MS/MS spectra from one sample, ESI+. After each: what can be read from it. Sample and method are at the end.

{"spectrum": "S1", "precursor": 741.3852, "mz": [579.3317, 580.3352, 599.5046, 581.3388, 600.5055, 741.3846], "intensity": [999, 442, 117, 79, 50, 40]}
Unknown. RT = 7.6 min

{"spectrum": "S2", "precursor": 740.5232, "charge_state": "1+", "mz": [599.5032, 304.2635, 306.2779, 600.5049, 307.2812, 305.2677, 263.2356, 184.0739, 601.5075, 583.3265, 123.1168, 337.2740, 137.1323, 121.1033], "intensity": [999, 509, 395, 386, 113, 104, 92, 89, 79, 72, 65, 63, 47, 43], "annotation": ["C39H67O4+ loss of C2H8NO4P", "C20H34NO+", "", "", "", "", "", "C5H15NO4P+", "", "", "C9H15+", "C21H37O3+", "C10H17+", ""]}
Composition C41H75NO8P+; not identified further. Class: Glycerophospholipids. (p = 0.99). RT = 8.1 min

{"spectrum": "S3", "precursor": 857.5150, "charge_state": "1+", "mz": [283.0195, 857.5150, 575.5038, 284.0227, 576.5067, 597.4860, 265.0096, 598.4897], "intensity": [999, 210, 159, 78, 64, 56, 26, 20], "annotation": ["C6H13NaO9P+", "precursor", "C37H67O4+", "", "", "", "", ""]}
C43H79NaO13P+; most likely C43H79O13P as [M+Na]+. No structure assigned. Class: Glycerophospholipids. (p = 0.99). RT = 10.2 min

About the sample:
Source given for the study: food metagenome
Mass spectrometer: maXis
Study design: Untargeted metabolomics of food samples from a human diet study, extracted with ethanol and analysed by LC-MS on a QTOF instrument.
Preparation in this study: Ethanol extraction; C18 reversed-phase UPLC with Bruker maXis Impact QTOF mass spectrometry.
Method: C18 RP-UPLC, Bruker maXis Impact QTOF
Extract: ethanol
Material: food
Project: ONR - Human Diet - QTOF
Tags: food
